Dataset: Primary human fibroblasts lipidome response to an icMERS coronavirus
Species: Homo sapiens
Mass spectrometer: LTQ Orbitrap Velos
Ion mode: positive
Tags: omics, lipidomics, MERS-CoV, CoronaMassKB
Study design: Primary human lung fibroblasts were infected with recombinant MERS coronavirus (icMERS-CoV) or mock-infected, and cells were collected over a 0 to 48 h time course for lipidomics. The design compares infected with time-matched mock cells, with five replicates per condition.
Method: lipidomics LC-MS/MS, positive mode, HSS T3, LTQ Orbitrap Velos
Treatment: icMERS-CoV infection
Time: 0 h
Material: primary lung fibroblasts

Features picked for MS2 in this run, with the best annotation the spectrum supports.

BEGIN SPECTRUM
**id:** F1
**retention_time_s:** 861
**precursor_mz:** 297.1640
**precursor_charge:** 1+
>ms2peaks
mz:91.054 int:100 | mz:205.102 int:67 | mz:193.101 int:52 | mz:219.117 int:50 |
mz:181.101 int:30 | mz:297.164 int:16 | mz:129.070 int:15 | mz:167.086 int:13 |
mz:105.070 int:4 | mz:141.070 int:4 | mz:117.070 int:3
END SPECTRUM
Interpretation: Main product ions: 205.102 C16H13+, 193.101 C15H13+, 91.054 C7H7+. Ion formula C23H21+; adduct and structure open.

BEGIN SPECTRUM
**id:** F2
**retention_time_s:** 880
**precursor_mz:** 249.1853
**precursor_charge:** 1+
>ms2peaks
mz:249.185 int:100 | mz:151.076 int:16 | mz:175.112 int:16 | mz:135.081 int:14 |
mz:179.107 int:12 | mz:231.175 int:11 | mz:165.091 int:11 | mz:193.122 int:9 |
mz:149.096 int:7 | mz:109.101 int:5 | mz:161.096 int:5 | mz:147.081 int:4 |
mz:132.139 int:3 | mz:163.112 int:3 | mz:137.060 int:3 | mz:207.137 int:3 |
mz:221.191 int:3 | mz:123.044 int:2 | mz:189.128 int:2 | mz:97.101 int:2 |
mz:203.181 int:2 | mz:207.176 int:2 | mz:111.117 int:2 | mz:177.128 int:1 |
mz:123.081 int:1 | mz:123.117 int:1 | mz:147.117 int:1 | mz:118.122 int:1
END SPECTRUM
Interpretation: Peaks explained: 175.112 C12H15O+, 151.076 C9H11O2+, 135.081 C9H11O+. Likely formula C16H24O2 ([M+H]+, ion C16H25O2+).

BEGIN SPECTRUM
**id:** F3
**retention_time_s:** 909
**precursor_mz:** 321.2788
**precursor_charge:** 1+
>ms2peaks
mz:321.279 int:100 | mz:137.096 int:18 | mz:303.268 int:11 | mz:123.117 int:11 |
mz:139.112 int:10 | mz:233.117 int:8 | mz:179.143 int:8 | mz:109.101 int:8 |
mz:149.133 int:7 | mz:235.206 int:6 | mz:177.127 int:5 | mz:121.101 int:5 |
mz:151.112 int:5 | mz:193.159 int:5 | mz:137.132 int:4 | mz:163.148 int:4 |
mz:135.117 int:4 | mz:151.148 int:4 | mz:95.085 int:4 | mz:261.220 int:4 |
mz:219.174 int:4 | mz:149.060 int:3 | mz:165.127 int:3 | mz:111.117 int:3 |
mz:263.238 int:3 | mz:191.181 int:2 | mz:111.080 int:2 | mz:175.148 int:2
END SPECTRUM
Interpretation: Main product ions: 303.268 C21H35O+, 137.096 C9H13O+. Likely formula C21H36O2 ([M+H]+, ion C21H37O2+).

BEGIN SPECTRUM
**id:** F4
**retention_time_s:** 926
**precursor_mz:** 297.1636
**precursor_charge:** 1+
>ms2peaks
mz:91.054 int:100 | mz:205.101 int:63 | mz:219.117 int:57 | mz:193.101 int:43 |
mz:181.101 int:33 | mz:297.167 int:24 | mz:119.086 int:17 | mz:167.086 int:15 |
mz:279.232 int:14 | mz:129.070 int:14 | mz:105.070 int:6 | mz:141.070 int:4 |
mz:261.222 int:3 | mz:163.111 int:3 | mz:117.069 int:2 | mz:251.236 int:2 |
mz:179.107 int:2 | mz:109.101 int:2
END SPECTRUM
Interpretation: Main product ions: 219.117 C17H15+, 205.101 C16H13+, 193.101 C15H13+, 91.054 C7H7+. Ion formula C23H21+; adduct and structure open.

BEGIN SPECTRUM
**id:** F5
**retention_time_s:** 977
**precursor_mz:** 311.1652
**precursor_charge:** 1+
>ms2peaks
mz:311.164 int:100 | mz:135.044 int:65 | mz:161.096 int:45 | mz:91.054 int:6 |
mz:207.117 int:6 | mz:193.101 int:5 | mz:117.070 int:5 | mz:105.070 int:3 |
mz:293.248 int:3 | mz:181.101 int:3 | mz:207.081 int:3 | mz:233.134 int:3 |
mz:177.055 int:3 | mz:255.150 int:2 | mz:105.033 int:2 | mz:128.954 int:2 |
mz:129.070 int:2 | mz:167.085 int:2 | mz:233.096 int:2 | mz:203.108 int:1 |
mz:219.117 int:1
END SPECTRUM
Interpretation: Peaks explained: 177.055 C10H9O3+, 161.096 C11H13O+, 135.044 C8H7O2+. C20H22O3, [M+H]+: Avobenzone or an isomer (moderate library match). COc1ccc(C(=O)CC(=O)c2ccc(C(C)(C)C)cc2)cc1

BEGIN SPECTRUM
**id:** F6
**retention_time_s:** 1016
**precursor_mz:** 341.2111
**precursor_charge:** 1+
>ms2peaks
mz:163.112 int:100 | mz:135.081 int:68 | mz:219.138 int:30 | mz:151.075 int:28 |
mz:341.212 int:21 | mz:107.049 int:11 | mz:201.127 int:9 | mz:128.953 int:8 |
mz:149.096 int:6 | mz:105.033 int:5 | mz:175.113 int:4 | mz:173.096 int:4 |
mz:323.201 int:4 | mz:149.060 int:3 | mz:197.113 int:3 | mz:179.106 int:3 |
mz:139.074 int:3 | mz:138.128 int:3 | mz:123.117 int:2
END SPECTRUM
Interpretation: Main product ions: 219.138 C14H19O2+, 163.112 C11H15O+, 135.081 C9H11O+. Ion formula C22H29O3+; adduct and structure open.

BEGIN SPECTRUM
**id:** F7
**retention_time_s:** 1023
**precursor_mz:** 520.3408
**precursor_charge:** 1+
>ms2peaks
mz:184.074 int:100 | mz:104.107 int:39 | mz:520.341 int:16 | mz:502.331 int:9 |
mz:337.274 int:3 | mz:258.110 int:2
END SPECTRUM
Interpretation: Assigned ions: 502.331 C26H49NO6P+, 184.074 C5H15NO4P+, 104.107 C5H14NO+. Fragments are those of a lysophosphatidylcholine. Mass fits LPC 18:2, C26H50NO7P, as [M+H]+.

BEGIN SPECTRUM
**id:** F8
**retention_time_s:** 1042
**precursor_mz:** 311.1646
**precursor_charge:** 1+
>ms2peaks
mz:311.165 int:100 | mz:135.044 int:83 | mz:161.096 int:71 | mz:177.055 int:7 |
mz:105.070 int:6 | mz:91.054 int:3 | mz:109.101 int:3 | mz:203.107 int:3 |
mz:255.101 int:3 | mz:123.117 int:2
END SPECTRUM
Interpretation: Characteristic ions: 135.044 methylenedioxybenzyl or methoxybenzoyl. Neutral formula C20H22O3 ([M+H]+); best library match Avobenzone, SMILES c1cc(C(=O)CC(=O)c2ccc(OC)cc2)ccc1C(C)(C)C.

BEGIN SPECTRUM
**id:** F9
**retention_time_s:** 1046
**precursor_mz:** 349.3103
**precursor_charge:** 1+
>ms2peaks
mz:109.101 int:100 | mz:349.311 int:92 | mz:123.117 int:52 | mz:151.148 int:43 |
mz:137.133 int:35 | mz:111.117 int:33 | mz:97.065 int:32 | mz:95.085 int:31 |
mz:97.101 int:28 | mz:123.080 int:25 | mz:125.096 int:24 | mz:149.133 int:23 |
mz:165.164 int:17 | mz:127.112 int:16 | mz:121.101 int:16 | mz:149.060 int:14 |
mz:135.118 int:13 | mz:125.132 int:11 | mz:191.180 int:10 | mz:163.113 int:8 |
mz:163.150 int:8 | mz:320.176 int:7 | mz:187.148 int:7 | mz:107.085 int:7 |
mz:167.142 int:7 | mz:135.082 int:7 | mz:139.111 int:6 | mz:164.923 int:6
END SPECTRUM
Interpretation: Fragments: 151.148 C11H19+, 137.133 C10H17+, 123.117 C9H15+, 109.101 C8H13+. Ion formula C23H41O2+; adduct and structure open.

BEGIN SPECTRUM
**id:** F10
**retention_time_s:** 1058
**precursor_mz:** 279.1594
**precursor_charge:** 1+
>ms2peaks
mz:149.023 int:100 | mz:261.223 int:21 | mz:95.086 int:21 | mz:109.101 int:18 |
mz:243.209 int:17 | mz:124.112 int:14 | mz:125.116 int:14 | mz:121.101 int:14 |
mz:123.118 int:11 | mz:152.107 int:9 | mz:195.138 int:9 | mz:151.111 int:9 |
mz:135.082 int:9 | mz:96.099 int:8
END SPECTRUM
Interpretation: Fragment formulas: 195.138 C12H19O2+, 149.023 C8H5O3+, 123.118 C9H15+, 121.101 C9H13+, 109.101 C8H13+, 95.086 C7H11+. Likely formula C16H22O4 ([M+H]+, ion C16H23O4+).
Structure candidates for C16H22O4 [M+H]+, most likely first: Dibutyl phthalate, CCCCOC(=O)c1ccccc1C(=O)OCCCC: 30%; Diisobutyl phthalate, CC(C)COC(=O)c1ccccc1C(=O)OCC(C)C: 5%; Octyl hydrogen phthalate, CCCCCCCCOC(=O)c1ccccc1C(=O)O: 3%; not listed: 62%

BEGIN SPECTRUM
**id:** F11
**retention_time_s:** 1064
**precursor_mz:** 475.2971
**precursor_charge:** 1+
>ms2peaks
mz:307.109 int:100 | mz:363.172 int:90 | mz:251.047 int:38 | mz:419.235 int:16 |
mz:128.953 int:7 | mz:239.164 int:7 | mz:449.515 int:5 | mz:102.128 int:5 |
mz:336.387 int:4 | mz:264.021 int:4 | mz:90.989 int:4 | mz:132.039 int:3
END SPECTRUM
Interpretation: Main product ions: 419.235 C24H36O4P+, 363.172 C20H28O4P+, 307.109 C16H20O4P+, 251.047 C12H12O4P+. Likely formula C28H43O4P ([M+H]+, ion C28H44O4P+). Class: Organic phosphoric acids and derivatives.
Structure candidates for C28H43O4P [M+H]+, most likely first: bis(2,4-ditert-butylphenyl) hydrogen phosphate, CC(C)(C)c1ccc(OP(=O)(O)Oc2ccc(C(C)(C)C)cc2C(C)(C)C)c(C(C)(C)C)c1: 35%; not listed: 65%

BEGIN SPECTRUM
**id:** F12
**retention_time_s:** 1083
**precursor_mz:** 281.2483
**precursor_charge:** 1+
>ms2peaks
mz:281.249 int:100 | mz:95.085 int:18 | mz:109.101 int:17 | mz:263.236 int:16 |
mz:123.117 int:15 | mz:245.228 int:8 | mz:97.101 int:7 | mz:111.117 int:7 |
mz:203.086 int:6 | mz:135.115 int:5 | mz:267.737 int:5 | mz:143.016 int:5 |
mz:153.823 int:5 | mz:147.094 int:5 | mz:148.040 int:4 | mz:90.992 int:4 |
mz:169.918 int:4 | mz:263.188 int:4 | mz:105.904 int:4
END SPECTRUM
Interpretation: Fragment formulas: 109.101 C8H13+, 95.085 C7H11+. Ion formula C18H33O2+; adduct and structure open.

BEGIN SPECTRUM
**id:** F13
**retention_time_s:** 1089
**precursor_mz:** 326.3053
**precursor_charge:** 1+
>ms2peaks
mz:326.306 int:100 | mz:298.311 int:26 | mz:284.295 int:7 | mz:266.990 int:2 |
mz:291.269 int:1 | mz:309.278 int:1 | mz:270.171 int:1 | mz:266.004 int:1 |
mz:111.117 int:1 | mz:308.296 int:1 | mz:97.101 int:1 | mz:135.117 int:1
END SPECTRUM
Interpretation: Peaks explained: 298.311 C19H40NO+, 291.269 C20H35O+, 284.295 C18H38NO+. Ion formula C20H40NO2+; adduct and structure open.

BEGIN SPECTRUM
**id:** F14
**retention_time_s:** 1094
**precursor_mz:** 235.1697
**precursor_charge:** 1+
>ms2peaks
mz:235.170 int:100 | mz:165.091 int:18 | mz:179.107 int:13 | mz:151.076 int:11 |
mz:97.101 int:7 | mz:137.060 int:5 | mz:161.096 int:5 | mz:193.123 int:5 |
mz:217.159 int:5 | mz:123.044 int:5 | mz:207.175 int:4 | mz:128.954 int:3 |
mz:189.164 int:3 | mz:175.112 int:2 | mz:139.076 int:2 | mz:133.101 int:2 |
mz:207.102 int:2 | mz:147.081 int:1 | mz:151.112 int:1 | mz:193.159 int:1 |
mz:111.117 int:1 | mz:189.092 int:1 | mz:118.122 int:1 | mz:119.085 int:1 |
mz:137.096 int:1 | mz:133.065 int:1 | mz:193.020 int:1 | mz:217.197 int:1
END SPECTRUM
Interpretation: Main product ions: 179.107 C11H15O2+, 165.091 C10H13O2+, 151.076 C9H11O2+, 97.101 C7H13+. Ion formula C15H23O2+; adduct and structure open.

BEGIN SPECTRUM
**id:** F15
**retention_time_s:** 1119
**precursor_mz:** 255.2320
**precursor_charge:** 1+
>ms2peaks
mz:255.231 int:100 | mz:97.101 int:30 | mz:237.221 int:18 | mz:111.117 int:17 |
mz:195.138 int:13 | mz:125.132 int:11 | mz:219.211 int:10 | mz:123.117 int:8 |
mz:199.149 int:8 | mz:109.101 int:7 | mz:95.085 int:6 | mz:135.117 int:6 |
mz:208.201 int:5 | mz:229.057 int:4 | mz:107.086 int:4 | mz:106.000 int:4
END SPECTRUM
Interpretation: Main product ions: 237.221 C16H29O+, 125.132 C9H17+, 111.117 C8H15+, 97.101 C7H13+. Ion formula C16H31O2+; adduct and structure open.

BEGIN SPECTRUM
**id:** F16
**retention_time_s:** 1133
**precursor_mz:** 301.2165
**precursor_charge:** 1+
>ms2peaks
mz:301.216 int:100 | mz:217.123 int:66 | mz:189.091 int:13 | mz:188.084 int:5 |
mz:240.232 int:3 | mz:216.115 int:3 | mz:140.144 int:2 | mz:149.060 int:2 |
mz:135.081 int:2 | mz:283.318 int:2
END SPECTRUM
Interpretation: Assigned ions: 217.123 C14H17O2+, 189.091 C12H13O2+. Ion formula C20H29O2+; adduct and structure open.

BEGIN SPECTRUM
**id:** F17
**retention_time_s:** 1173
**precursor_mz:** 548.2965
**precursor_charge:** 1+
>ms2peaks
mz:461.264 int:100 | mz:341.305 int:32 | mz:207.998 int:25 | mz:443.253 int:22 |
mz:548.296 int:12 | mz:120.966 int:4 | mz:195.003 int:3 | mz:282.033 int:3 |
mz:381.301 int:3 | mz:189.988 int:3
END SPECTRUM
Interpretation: Peaks explained: 443.253 C21H41NaO6P+, 341.305 C21H41O3+, 207.998 C3H8NNaO6P+. [M+Na]+ of LPS 18:0, C24H48NO9P.

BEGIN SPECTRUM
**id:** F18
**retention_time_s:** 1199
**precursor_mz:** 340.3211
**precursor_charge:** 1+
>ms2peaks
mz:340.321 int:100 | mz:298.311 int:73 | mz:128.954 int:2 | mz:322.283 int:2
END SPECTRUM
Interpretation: Ion formula C21H42NO2+; adduct and structure open.

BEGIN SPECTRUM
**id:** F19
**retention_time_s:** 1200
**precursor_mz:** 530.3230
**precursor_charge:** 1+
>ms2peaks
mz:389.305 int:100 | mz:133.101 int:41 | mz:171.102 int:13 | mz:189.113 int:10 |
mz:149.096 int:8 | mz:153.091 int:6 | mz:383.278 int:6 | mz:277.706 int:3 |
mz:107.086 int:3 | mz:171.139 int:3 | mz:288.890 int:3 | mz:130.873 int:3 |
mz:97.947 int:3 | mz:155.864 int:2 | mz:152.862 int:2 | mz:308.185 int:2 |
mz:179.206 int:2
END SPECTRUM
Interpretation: Assigned ions: 389.305 C25H41O3+, 133.101 C10H13+. LPE 22:4, C27H48NO7P, [M+H]+; lysophosphatidylethanolamine by its class-specific fragments.

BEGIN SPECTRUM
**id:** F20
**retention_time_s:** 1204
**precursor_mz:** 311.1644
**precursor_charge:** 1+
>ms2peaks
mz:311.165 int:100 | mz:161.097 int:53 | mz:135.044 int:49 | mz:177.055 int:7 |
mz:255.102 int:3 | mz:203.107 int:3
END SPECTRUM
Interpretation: Fragments: 161.097 C11H13O+, 135.044 C8H7O2+. Putatively Avobenzone (C20H22O3, [M+H]+): COc1ccc(C(=O)CC(=O)c2ccc(C(C)(C)C)cc2)cc1

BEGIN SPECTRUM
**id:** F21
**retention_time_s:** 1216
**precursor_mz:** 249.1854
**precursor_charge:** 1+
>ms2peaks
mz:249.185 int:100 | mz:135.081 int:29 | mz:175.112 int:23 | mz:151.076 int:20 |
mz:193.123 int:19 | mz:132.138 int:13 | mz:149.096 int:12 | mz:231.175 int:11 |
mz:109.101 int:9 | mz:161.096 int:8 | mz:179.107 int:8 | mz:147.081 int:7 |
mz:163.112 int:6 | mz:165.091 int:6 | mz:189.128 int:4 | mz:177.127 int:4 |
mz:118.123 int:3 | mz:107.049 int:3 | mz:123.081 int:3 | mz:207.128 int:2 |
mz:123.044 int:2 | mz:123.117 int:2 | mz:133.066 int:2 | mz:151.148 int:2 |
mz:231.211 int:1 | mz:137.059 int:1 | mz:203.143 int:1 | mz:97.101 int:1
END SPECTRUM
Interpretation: Fragments: 231.175 C16H23O+, 193.123 C12H17O2+, 175.112 C12H15O+, 151.076 C9H11O2+, 149.096 C10H13O+, 135.081 C9H11O+. Likely formula C16H24O2 ([M+H]+, ion C16H25O2+).

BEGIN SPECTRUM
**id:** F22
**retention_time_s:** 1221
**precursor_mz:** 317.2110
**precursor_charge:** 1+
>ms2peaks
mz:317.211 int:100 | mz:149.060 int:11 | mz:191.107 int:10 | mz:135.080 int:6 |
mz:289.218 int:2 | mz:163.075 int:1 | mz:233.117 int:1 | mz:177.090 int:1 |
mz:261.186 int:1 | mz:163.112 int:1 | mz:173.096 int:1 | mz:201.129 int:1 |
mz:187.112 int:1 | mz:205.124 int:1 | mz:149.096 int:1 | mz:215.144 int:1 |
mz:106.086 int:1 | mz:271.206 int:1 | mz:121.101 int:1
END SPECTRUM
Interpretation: Ion formula C20H29O3+; adduct and structure open.
